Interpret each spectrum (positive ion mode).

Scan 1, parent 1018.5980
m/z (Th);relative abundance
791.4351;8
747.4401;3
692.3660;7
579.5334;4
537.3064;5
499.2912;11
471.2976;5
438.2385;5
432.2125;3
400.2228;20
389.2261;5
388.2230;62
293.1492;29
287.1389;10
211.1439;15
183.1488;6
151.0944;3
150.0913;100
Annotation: Likely formula C53H76N8O11 ([M+NH4]+, ion C53H80N9O11+). Likely class: Peptidomimetics. (p = 0.96). Retention 7.1 min.
Peaks: 692.3660 C37H50N5O8+ | 400.2228 C22H30N3O4+ | 293.1492 C15H21N2O4+ | 287.1389 C16H19N2O3+ | 211.1439 C11H19N2O2+ | 183.1488 C10H19N2O+ | 150.0913 C9H12NO+

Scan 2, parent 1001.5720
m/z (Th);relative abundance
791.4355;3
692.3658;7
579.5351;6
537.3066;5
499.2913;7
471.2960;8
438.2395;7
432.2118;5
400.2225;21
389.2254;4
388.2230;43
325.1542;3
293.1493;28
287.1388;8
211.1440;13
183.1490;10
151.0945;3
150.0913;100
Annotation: Likely formula C53H76N8O11 ([M+H]+, ion C53H77N8O11+). (p = 0.91). Retention 7.3 min.
Peaks: 692.3658 C37H50N5O8+ | 432.2118 C22H30N3O6+ | 400.2225 C22H30N3O4+ | 293.1493 C15H21N2O4+ | 287.1388 C16H19N2O3+ | 211.1440 C11H19N2O2+ | 183.1490 C10H19N2O+ | 150.0913 C9H12NO+

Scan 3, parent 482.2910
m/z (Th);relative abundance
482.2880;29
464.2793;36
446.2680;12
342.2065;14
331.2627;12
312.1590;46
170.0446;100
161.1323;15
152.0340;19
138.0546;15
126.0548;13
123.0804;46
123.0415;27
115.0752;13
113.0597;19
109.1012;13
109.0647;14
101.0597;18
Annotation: The ion is C29H40NO5+. (p = 0.97). Retention 7.4 min.
Peaks: 482.2880 C29H40NO5+ precursor | 464.2793 C29H38NO4+ (loss of H2O) | 446.2680 C29H36NO3+ (loss of 2 H2O) | 342.2065 C21H28NO3+ | 331.2627 C22H35O2+ | 312.1590 C19H22NO3+ | 170.0446 C7H8NO4+ | 161.1323 C12H17+ | 152.0340 C7H6NO3+ | 138.0546 C7H8NO2+ | 126.0548 C6H8NO2+ | 123.0804 C8H11O+ | 115.0752 C6H11O2+ | 113.0597 C6H9O2+ | 109.1012 C8H13+ | 109.0647 C7H9O+ | 101.0597 C5H9O2+

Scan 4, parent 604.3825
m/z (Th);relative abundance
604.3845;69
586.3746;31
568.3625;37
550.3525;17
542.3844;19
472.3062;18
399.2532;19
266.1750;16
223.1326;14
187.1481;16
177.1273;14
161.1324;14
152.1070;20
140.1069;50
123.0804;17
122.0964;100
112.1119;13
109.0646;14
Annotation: The ion is C34H54NO8+. (p = 0.98). Retention 7.5 min.
Peaks: 604.3845 C34H54NO8+ precursor | 586.3746 C34H52NO7+ (loss of H2O) | 568.3625 C34H50NO6+ (loss of 2 H2O) | 550.3525 C34H48NO5+ (loss of 3 H2O) | 542.3844 C33H52NO5+ (loss of CH2O3) | 472.3062 C28H42NO5+ | 399.2532 C25H35O4+ | 266.1750 C15H24NO3+ | 223.1326 C13H19O3+ | 187.1481 C14H19+ | 177.1273 C12H17O+ | 161.1324 C12H17+ | 152.1070 C9H14NO+ | 140.1069 C8H14NO+ | 123.0804 C8H11O+ | 122.0964 C8H12N+ | 112.1119 C7H14N+ | 109.0646 C7H9O+

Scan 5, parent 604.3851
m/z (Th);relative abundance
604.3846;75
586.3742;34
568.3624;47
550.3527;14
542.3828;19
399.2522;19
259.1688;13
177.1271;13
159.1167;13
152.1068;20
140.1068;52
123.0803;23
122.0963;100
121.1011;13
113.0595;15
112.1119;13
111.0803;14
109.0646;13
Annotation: The ion is C34H54NO8+. (p = 0.98). Retention 7.6 min.
Peaks: 604.3846 C34H54NO8+ precursor | 586.3742 C34H52NO7+ (loss of H2O) | 568.3624 C34H50NO6+ (loss of 2 H2O) | 550.3527 C34H48NO5+ (loss of 3 H2O) | 542.3828 C33H52NO5+ (loss of CH2O3) | 399.2522 C25H35O4+ | 259.1688 C17H23O2+ | 177.1271 C12H17O+ | 159.1167 C12H15+ | 152.1068 C9H14NO+ | 140.1068 C8H14NO+ | 123.0803 C8H11O+ | 122.0963 C8H12N+ | 121.1011 C9H13+ | 113.0595 C6H9O2+ | 112.1119 C7H14N+ | 111.0803 C7H11O+ | 109.0646 C7H9O+

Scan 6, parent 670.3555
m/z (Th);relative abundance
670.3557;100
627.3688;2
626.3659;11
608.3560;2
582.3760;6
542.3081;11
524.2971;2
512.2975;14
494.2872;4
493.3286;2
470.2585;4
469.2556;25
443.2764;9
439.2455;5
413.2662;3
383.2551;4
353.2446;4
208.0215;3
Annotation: Likely formula C35H53NO10 ([M+Na]+, ion C35H53NNaO10+). (p = 0.96). Retention 7.6 min.
Peaks: 670.3557 C35H53NNaO10+ precursor | 626.3659 C34H53NNaO8+ (loss of CO2) | 608.3560 C34H51NNaO7+ (loss of CH2O3) | 582.3760 C33H53NNaO6+ (loss of C2O4) | 542.3081 C29H45NNaO7+ | 524.2971 C29H43NNaO6+ | 512.2975 C28H43NNaO6+ | 494.2872 C28H41NNaO5+ | 493.3286 C30H46NaO4+ | 469.2556 C26H38NaO6+ | 443.2764 C25H40NaO5+ | 439.2455 C25H36NaO5+ | 413.2662 C24H38NaO4+ | 383.2551 C23H36NaO3+ | 353.2446 C22H34NaO2+ | 208.0215 C7H7NNaO5+

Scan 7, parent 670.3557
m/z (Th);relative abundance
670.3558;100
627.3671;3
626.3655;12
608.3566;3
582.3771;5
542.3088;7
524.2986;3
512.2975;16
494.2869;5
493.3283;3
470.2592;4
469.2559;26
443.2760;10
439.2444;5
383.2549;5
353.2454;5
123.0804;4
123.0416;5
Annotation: Likely formula C35H53NO10 ([M+Na]+, ion C35H53NNaO10+). (p = 0.95). Retention 7.7 min.
Peaks: 670.3558 C35H53NNaO10+ precursor | 626.3655 C34H53NNaO8+ (loss of CO2) | 608.3566 C34H51NNaO7+ (loss of CH2O3) | 542.3088 C29H45NNaO7+ | 524.2986 C29H43NNaO6+ | 512.2975 C28H43NNaO6+ | 494.2869 C28H41NNaO5+ | 493.3283 C30H46NaO4+ | 469.2559 C26H38NaO6+ | 443.2760 C25H40NaO5+ | 439.2444 C25H36NaO5+ | 383.2549 C23H36NaO3+ | 353.2454 C22H34NaO2+ | 123.0804 C8H11O+ | 123.0416 C5H8NaO2+

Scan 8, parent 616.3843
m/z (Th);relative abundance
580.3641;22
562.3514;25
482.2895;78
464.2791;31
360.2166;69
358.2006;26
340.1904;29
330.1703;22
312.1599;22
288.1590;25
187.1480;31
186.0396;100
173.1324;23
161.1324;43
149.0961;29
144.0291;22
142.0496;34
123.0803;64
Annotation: Best ion formula, uncertain: C35H54NO8+. (p = 0.84). Retention 7.8 min.
Peaks: 580.3641 C35H50NO6+ (loss of 2 H2O) | 562.3514 C35H48NO5+ (loss of 3 H2O) | 482.2895 C29H40NO5+ | 360.2166 C21H30NO4+ | 358.2006 C21H28NO4+ | 340.1904 C21H26NO3+ | 330.1703 C19H24NO4+ | 312.1599 C19H22NO3+ | 288.1590 C17H22NO3+ | 187.1480 C14H19+ | 186.0396 C7H8NO5+ | 173.1324 C13H17+ | 161.1324 C12H17+ | 149.0961 C10H13O+ | 144.0291 C5H6NO4+ | 142.0496 C6H8NO3+ | 123.0803 C8H11O+

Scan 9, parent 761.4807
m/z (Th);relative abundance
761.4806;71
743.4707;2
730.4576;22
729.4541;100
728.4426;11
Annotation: Likely formula C41H70O11 ([M+Na]+, ion C41H70NaO11+). (p = 0.97). Retention 8.2 min.
Chance of each structure for C41H70O11 [M+Na]+: COC1CC(CC(O)CCC(C)C=C(C)C(=O)O)OC2(OC(C)(C3CCC(C)(C4OC(C5OC(OC)(OC)C(C)CC5C)CC4C)O3)CC2C)C1C, p=0.07 | COC1CC(CC2CCC(C)C(C(C)C(=O)O)O2)OC2(OC(C)(C3CCC(C)(C4OC(C5OC(CO)(OC)C(C)CC5C)CC4C)O3)CC2C)C1C, p=0.06 | COC(=O)C(C)C1OC(CC2CC(OC)C(C)C3(O2)OC(C)(C2CCC(C)(C4OC(C5OC(O)(CO)C(C)CC5C)CC4C)O2)CC3C)CCC1C (in silico), p=0.03 | none of these, p=0.84
Peaks: 761.4806 C41H70NaO11+ precursor | 729.4541 C40H66NaO10+ (loss of CH4O)

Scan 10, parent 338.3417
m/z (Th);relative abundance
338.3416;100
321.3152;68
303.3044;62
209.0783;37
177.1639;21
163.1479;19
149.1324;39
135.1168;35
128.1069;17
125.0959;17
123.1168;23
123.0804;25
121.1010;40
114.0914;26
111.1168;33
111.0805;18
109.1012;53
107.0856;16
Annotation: Level 3: C22H43NO | [M+H]+ | FA 22:1 amide or isomer. Retention 8.3 min.
Peaks: 338.3416 C22H44NO+ precursor | 321.3152 C22H41O+ (loss of NH3) | 303.3044 C22H39+ (loss of H2O + NH3) | 177.1639 C13H21+ | 163.1479 C12H19+ | 149.1324 C11H17+ | 135.1168 C10H15+ | 128.1069 C7H14NO+ | 125.0959 C8H13O+ | 123.1168 C9H15+ | 121.1010 C9H13+ | 114.0914 C6H12NO+ | 111.1168 C8H15+ | 109.1012 C8H13+ | 107.0856 C8H11+

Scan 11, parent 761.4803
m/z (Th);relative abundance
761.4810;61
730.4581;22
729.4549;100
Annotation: Likely formula C41H70O11 ([M+Na]+, ion C41H70NaO11+). (p = 0.99). Retention 8.3 min.
Chance of each structure for C41H70O11 [M+Na]+: COC1CC(CC2CCC(C)C(C(C)C(=O)O)O2)OC2(OC(C)(C3CCC(C)(C4OC(C5OC(CO)(OC)C(C)CC5C)CC4C)O3)CC2C)C1C, p=0.06 | COC1CC(CC(O)CCC(C)C=C(C)C(=O)O)OC2(OC(C)(C3CCC(C)(C4OC(C5OC(OC)(OC)C(C)CC5C)CC4C)O3)CC2C)C1C, p=0.04 | COC(=O)C(C)C1OC(CC2CC(OC)C(C)C3(O2)OC(C)(C2CCC(C)(C4OC(C5OC(O)(CO)C(C)CC5C)CC4C)O2)CC3C)CCC1C (in silico), p=0.03 | none of these, p=0.87
Peaks: 761.4810 C41H70NaO11+ precursor | 729.4549 C40H66NaO10+ (loss of CH4O)

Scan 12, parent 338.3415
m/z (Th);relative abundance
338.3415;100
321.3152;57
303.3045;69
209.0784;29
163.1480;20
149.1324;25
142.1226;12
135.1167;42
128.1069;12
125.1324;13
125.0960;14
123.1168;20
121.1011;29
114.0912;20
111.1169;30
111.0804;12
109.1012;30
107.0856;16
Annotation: C22H43NO, [M+H]+: FA 22:1 amide or an isomer (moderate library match). Retention 8.4 min.
Peaks: 338.3415 C22H44NO+ precursor | 321.3152 C22H41O+ (loss of NH3) | 303.3045 C22H39+ (loss of H2O + NH3) | 163.1480 C12H19+ | 149.1324 C11H17+ | 142.1226 C8H16NO+ | 135.1167 C10H15+ | 128.1069 C7H14NO+ | 125.1324 C9H17+ | 123.1168 C9H15+ | 121.1011 C9H13+ | 114.0912 C6H12NO+ | 111.1169 C8H15+ | 109.1012 C8H13+

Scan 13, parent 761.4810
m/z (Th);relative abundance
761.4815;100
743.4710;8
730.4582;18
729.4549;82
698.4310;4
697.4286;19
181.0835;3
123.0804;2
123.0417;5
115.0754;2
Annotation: Likely formula C41H70O11 ([M+Na]+, ion C41H70NaO11+). (p = 0.92). Retention 8.5 min.
Chance of each structure for C41H70O11 [M+Na]+: COC1CC(CC(O)CCC(C)C=C(C)C(=O)O)OC2(OC(C)(C3CCC(C)(C4OC(C5OC(OC)(OC)C(C)CC5C)CC4C)O3)CC2C)C1C, p=0.07 | COC1CC(CC2CCC(C)C(C(C)C(=O)O)O2)OC2(OC(C)(C3CCC(C)(C4OC(C5OC(CO)(OC)C(C)CC5C)CC4C)O3)CC2C)C1C, p=0.06 | COC(=O)C(C)C1OC(CC2CC(OC)C(C)C3(O2)OC(C)(C2CCC(C)(C4OC(C5OC(O)(CO)C(C)CC5C)CC4C)O2)CC3C)CCC1C (in silico), p=0.03 | none of these, p=0.84
Peaks: 761.4815 C41H70NaO11+ precursor | 743.4710 C41H68NaO10+ (loss of H2O) | 729.4549 C40H66NaO10+ (loss of CH4O) | 123.0417 C5H8NaO2+

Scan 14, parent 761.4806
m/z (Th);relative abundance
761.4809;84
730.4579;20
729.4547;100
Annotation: Likely formula C41H70O11 ([M+Na]+, ion C41H70NaO11+). (p = 0.99). Retention 8.7 min.
Chance of each structure for C41H70O11 [M+Na]+: COC1CC(CC2CCC(C)C(C(C)C(=O)O)O2)OC2(OC(C)(C3CCC(C)(C4OC(C5OC(CO)(OC)C(C)CC5C)CC4C)O3)CC2C)C1C, p=0.06 | COC1CC(CC(O)CCC(C)C=C(C)C(=O)O)OC2(OC(C)(C3CCC(C)(C4OC(C5OC(OC)(OC)C(C)CC5C)CC4C)O3)CC2C)C1C, p=0.04 | COC(=O)C(C)C1OC(CC2CC(OC)C(C)C3(O2)OC(C)(C2CCC(C)(C4OC(C5OC(O)(CO)C(C)CC5C)CC4C)O2)CC3C)CCC1C (in silico), p=0.03 | none of these, p=0.87
Peaks: 761.4809 C41H70NaO11+ precursor | 729.4547 C40H66NaO10+ (loss of CH4O)

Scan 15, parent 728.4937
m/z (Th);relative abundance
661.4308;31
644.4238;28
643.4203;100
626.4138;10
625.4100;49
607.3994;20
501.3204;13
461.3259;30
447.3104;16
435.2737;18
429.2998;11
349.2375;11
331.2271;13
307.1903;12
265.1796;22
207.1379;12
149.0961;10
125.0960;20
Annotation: Likely formula C39H66O11 ([M+NH4]+, ion C39H70NO11+). (p = 0.99). Retention 8.7 min.
Peaks: 661.4308 C38H61O9+ (loss of CH9NO2) | 643.4203 C38H59O8+ (loss of CH11NO3) | 625.4100 C38H57O7+ | 461.3259 C28H45O5+ | 447.3104 C27H43O5+ | 435.2737 C25H39O6+ | 349.2375 C21H33O4+ | 331.2271 C21H31O3+ | 307.1903 C18H27O4+ | 265.1796 C16H25O3+ | 207.1379 C13H19O2+ | 149.0961 C10H13O+ | 125.0960 C8H13O+

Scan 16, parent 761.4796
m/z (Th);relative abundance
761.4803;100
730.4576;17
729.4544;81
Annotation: Likely formula C41H70O11 ([M+Na]+, ion C41H70NaO11+). (p = 0.99). Retention 8.8 min.
Chance of each structure for C41H70O11 [M+Na]+: COC1CC(CC2CCC(C)C(C(C)C(=O)O)O2)OC2(OC(C)(C3CCC(C)(C4OC(C5OC(CO)(OC)C(C)CC5C)CC4C)O3)CC2C)C1C, p=0.06 | COC1CC(CC(O)CCC(C)C=C(C)C(=O)O)OC2(OC(C)(C3CCC(C)(C4OC(C5OC(OC)(OC)C(C)CC5C)CC4C)O3)CC2C)C1C, p=0.04 | COC(=O)C(C)C1OC(CC2CC(OC)C(C)C3(O2)OC(C)(C2CCC(C)(C4OC(C5OC(O)(CO)C(C)CC5C)CC4C)O2)CC3C)CCC1C (in silico), p=0.03 | none of these, p=0.87
Peaks: 761.4803 C41H70NaO11+ precursor | 729.4544 C40H66NaO10+ (loss of CH4O)

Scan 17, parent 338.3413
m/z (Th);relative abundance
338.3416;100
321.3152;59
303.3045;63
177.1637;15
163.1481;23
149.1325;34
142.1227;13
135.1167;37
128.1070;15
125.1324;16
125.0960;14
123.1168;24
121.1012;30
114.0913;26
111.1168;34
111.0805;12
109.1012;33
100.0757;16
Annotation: Lipid FA 22:1 amide (C22H43NO, [M+H]+), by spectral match. The chain is known only by its carbons and double bonds. Retention 8.9 min.
Peaks: 338.3416 C22H44NO+ precursor | 321.3152 C22H41O+ (loss of NH3) | 303.3045 C22H39+ (loss of H2O + NH3) | 177.1637 C13H21+ | 163.1481 C12H19+ | 149.1325 C11H17+ | 142.1227 C8H16NO+ | 135.1167 C10H15+ | 128.1070 C7H14NO+ | 125.1324 C9H17+ | 123.1168 C9H15+ | 121.1012 C9H13+ | 114.0913 C6H12NO+ | 111.1168 C8H15+ | 109.1012 C8H13+

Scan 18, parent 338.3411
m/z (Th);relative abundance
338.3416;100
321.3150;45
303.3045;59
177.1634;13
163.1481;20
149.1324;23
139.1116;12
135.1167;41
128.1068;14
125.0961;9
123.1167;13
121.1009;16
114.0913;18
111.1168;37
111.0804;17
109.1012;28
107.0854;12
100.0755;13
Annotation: [M+H]+ of FA 22:1 amide, C22H43NO. (p = 0.95). Retention 8.9 min.
Peaks: 338.3416 C22H44NO+ precursor | 321.3150 C22H41O+ (loss of NH3) | 303.3045 C22H39+ (loss of H2O + NH3) | 177.1634 C13H21+ | 163.1481 C12H19+ | 149.1324 C11H17+ | 139.1116 C9H15O+ | 135.1167 C10H15+ | 128.1068 C7H14NO+ | 125.0961 C8H13O+ | 123.1167 C9H15+ | 121.1009 C9H13+ | 114.0913 C6H12NO+ | 111.1168 C8H15+ | 111.0804 C7H11O+ | 109.1012 C8H13+ | 107.0854 C8H11+ | 100.0755 C5H10NO+

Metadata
Source: Streptomyces sp.
MS platform: Q Exactive
Sample metadata: time: 14 days; extract: methanol; method: C18 reversed phase, positive mode DDA, Q Exactive; medium: ISP-2 agar; material: culture extract
Project: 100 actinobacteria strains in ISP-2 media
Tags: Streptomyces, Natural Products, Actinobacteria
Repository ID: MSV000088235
